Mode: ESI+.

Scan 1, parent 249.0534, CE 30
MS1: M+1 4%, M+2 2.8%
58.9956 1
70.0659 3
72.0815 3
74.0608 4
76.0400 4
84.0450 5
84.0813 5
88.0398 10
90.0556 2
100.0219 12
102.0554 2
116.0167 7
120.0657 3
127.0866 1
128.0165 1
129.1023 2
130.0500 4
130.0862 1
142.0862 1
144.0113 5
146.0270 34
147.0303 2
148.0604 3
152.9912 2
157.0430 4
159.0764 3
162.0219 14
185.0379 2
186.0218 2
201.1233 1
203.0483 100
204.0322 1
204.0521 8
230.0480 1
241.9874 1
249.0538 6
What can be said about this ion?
C8H13N2O5S+; most likely C8H12N2O5S as [M+H]+. No structure assigned. Likely class: Carboxylic acids and derivatives. Observed at 9.6 min.
Chance of each structure for C8H12N2O5S [M+H]+: CC1(C(=O)O)NC(C(=O)NCC(=O)O)CS1 (in silico), p=0.17 | O=C(O)CNC(=O)C1CSCC(C(=O)O)N1 (in silico), p=0.03 | other, p=0.80

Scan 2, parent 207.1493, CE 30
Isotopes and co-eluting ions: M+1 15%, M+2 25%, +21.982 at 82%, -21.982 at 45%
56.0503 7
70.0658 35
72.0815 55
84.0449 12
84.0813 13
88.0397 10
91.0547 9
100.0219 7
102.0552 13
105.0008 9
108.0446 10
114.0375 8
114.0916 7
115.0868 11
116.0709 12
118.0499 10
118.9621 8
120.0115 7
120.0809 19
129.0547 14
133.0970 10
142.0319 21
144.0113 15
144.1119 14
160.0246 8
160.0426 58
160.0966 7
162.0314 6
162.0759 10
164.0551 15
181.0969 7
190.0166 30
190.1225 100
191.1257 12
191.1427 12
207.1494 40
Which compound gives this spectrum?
C12H19N2O+; most likely C12H18N2O as [M+H]+. No structure assigned. Observed at 9.5 min.
Chance of each structure for C12H18N2O [M+H]+: N-(4-aminobutyl)-2-phenylacetamide, NCCCCNC(=O)Cc1ccccc1 (in silico), p=0.16 | other, p=0.84

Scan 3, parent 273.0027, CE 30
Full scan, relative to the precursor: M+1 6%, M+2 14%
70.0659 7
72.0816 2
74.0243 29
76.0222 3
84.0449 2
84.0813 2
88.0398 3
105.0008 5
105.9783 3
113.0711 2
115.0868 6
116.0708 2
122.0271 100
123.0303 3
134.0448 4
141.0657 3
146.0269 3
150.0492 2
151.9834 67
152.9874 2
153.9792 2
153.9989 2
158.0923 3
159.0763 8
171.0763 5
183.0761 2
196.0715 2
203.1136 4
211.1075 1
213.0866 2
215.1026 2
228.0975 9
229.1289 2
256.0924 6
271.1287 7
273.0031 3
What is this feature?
C6H13N2O4S3+; most likely C6H12N2O4S3 as [M+H]+. No structure assigned. Likely class: Carboxylic acids and derivatives. Observed at 9.4 min.
Chance of each structure for C6H12N2O4S3 [M+H]+: Bis(2-amino-2-carboxyethyl)trisulfide, NC(CSSSCC(N)C(=O)O)C(=O)O, p=0.48 | NC(CSSC(S)C(N)C(=O)O)C(=O)O, p=0.03 | NC(CSSCC(N)(S)C(=O)O)C(=O)O, p=0.03 | other, p=0.46

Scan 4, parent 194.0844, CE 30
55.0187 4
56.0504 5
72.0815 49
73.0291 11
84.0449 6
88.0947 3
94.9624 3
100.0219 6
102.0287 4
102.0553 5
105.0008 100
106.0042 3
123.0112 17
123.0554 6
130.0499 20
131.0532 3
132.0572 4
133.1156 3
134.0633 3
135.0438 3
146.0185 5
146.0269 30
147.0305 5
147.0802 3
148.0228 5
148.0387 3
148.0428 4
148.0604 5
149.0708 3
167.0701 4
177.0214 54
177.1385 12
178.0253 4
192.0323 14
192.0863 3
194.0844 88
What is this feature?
Composition C7H16NO3S+; not identified further. Another ion of the same compound would help confirm this. Observed at 9.3 min.

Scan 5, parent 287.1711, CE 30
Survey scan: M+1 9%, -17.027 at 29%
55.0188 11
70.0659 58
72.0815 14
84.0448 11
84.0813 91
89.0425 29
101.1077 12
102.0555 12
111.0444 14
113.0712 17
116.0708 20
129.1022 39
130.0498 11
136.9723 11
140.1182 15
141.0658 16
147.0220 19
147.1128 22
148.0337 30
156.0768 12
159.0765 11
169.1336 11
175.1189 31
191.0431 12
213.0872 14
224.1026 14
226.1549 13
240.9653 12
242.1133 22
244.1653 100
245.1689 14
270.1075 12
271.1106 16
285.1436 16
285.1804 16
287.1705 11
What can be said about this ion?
C12H23N4O4+; most likely C12H22N4O4 as [M+H]+. No structure assigned. Likely class: Carboxylic acids and derivatives. Observed at 9.1 min.
Chance of each structure for C12H22N4O4 [M+H]+: NCCCCC(NC(=O)C1CCCN1C(N)=O)C(=O)O (in silico), p=0.16 | other, p=0.84

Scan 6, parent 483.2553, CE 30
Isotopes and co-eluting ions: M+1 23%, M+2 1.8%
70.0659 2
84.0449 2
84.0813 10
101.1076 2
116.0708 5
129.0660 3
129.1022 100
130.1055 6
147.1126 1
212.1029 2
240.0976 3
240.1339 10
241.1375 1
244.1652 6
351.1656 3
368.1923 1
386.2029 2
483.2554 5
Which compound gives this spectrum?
C21H35N6O7+; most likely C21H34N6O7 as [M+H]+. No structure assigned. Observed at 9.4 min.
Chance of each structure for C21H34N6O7 [M+H]+: NCCCCC(NC(=O)C(CCC(N)=O)NC(=O)C1CCC(=O)N1)C(=O)N1CCCC1C(=O)O (in silico), p=0.20 | other, p=0.80

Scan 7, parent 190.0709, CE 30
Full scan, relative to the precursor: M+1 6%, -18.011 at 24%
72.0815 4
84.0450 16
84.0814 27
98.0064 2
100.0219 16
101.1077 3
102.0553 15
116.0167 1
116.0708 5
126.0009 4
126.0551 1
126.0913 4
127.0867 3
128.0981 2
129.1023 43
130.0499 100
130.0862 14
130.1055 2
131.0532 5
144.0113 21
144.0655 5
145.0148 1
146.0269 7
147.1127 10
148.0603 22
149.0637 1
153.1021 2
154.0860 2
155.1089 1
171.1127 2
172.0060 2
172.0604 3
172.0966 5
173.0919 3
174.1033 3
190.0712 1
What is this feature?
C7H12NO5+; most likely C7H11NO5 as [M+H]+. No structure assigned. Observed at 9.3 min.
Chance of each structure for C7H11NO5 [M+H]+: N-acetyl-dl-glutamic acid, CC(=O)NC(CCC(=O)O)C(=O)O, p=0.49 | other, p=0.51

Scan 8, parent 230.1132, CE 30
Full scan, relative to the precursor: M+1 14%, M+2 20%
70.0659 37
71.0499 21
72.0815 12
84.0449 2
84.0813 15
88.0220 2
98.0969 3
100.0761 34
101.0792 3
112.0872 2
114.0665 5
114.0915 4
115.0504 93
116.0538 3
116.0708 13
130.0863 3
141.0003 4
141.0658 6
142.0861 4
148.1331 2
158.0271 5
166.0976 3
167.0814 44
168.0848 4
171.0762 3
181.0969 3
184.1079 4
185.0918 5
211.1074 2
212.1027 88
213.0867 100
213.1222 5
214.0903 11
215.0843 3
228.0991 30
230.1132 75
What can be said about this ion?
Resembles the [M+H]+ spectrum of N(delta)-(5-Methyl-4-oxo-2-imidazolin-2-yl)ornithine (CC1N=C(NCCCC(N)C(=O)O)NC1=O, m/z 229.1295); the precursor differs by +O -HN. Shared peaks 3, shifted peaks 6. That gives C9H15N3O4 ([M+H]+). The link is tentative. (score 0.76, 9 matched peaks). Observed at 9.4 min.

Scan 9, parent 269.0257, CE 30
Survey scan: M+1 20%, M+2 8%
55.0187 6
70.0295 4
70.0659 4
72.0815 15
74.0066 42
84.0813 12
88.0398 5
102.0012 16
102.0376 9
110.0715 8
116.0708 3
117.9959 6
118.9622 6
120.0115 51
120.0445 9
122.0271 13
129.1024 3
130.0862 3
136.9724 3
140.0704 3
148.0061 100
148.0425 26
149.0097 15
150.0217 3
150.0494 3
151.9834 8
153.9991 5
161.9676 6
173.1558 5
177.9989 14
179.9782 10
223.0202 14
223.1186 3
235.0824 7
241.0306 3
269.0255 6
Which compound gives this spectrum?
C7H13N2O5S2+; most likely C7H12N2O5S2 as [M+H]+. No structure assigned. Likely class: Carboxylic acids and derivatives. Observed at 9.4 min.
Chance of each structure for C7H12N2O5S2 [M+H]+: NC(CSSCC(NC=O)C(=O)O)C(=O)O (in silico), p=0.16 | other, p=0.84

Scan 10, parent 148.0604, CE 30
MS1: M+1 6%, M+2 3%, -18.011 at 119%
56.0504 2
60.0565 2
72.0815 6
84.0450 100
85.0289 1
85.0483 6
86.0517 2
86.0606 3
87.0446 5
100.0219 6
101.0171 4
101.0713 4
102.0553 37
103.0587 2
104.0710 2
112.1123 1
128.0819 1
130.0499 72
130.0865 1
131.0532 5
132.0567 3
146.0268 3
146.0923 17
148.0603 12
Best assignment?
C5H9NO4, seen as [M+H]+. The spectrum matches glutamic acid, NC(CCC(=O)O)C(=O)O (MSI level 2). Class: Organic acids and derivatives / Carboxylic acids and derivatives. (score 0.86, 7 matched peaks) May be an in-source fragment of scan 7. Observed at 9.3 min.

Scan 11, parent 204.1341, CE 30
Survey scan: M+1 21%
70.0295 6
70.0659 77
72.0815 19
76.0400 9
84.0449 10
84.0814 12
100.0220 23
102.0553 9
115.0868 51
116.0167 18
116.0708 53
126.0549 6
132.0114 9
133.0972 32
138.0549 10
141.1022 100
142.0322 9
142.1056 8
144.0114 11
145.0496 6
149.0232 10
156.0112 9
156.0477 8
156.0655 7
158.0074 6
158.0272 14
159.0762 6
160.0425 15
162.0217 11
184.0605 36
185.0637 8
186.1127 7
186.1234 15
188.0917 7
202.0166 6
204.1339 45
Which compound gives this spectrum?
C8H18N3O3+; most likely C8H17N3O3 as [M+H]+. No structure assigned. Likely class: Carboxylic acids and derivatives. Observed at 9.6 min.
Chance of each structure for C8H17N3O3 [M+H]+: 2-amino-5-[[(2S)-2-aminopropanoyl]amino]pentanoic acid, CC(N)C(=O)NCCCC(N)C(=O)O, p=0.10 | 5-amino-2-[[(2S)-2-aminopropanoyl]amino]pentanoic acid, CC(N)C(=O)NC(CCCN)C(=O)O, p=0.03 | other, p=0.87

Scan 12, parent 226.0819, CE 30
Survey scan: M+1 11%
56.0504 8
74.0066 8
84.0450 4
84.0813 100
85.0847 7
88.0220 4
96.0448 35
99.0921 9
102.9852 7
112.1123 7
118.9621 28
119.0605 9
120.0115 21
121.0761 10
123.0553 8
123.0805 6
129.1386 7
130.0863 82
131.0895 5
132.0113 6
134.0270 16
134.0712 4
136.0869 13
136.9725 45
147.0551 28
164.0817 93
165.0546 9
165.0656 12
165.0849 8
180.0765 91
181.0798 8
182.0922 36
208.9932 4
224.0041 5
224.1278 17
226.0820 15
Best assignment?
C9H12N3O4+; most likely C9H11N3O4 as [M+H]+. No structure assigned. Observed at 9.5 min.

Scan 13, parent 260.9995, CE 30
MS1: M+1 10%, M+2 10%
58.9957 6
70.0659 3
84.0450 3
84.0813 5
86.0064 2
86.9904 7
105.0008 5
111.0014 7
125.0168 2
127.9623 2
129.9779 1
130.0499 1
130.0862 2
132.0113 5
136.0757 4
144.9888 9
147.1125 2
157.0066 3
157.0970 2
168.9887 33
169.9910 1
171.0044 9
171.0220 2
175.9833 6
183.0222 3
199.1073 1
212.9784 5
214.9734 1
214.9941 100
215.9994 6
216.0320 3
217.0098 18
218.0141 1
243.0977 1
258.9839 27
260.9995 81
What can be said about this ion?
Level 4: C8H9N2O4S2+. Observed at 9.5 min.

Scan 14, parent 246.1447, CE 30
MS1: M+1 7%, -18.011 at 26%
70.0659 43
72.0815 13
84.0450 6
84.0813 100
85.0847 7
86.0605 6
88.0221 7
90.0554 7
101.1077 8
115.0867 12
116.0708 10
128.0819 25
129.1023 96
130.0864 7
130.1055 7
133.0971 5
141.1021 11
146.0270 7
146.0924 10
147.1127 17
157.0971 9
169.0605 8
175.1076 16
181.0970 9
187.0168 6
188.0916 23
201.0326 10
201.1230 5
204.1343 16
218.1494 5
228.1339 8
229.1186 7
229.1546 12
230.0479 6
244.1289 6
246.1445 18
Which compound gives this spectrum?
C10H20N3O4+; most likely C10H19N3O4 as [M+H]+. No structure assigned. Likely class: Carboxylic acids and derivatives. Observed at 9.2 min.

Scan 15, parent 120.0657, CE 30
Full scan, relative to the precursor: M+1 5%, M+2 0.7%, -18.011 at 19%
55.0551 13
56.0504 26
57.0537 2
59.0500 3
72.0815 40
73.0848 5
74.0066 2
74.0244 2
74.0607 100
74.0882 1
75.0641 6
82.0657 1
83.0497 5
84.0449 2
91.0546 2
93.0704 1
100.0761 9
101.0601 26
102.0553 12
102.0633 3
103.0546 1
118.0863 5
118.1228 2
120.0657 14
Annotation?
Composition C4H10NO3+; not identified further. Another ion of the same compound would help confirm this. Observed at 9.3 min.

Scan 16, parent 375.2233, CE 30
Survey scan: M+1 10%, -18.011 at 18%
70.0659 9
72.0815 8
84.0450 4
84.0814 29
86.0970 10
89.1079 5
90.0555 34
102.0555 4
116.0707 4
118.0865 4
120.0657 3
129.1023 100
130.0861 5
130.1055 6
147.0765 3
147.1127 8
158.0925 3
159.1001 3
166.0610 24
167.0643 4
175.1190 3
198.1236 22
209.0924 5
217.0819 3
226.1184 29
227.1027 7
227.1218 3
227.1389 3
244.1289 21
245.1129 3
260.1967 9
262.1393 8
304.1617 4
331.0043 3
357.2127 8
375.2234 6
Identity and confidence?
C16H31N4O6+; most likely C16H30N4O6 as [M+H]+. No structure assigned. Observed at 9.4 min.

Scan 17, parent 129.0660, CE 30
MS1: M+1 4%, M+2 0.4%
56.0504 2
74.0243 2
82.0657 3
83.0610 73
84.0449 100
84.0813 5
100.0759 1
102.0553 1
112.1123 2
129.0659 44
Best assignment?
Composition C5H9N2O2+; not identified further. Likely class: Carboxylic acids and derivatives. Observed at 9.2 min.
Chance of each structure: Glutamine, NC(=O)CCC(N)C(=O)O as [M+H-H2O]+, p=0.30 | 2-Amino-4-cyanobutanoic acid, N#CCCC(N)C(=O)O as [M+H]+, p=0.17 | 5-amino-3,4-dihydro-2H-pyrrole-2-carboxylic acid, NC1=NC(C(=O)O)CC1 as [M+H]+, p=0.06 | other, p=0.47

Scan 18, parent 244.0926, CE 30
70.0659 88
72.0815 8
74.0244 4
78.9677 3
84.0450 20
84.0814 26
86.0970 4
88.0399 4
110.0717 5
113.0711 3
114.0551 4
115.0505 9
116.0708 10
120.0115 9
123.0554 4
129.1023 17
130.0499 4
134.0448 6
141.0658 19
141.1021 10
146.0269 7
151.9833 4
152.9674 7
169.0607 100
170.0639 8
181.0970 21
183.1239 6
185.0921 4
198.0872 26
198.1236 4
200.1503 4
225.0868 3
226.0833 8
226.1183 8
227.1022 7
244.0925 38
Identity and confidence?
Composition C9H14N3O5+; not identified further. Observed at 9.3 min.

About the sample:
Sample origin: Mus musculus gut microbiota
Instrument: Thermo Q Exactive Orbitrap
Time: 24 h
Dose: 4 g/L
Treatment: 13C-cellulose
Material: culture medium of fecal microbiota
Method: HILIC positive mode
This injection: matrix: Media
Dataset: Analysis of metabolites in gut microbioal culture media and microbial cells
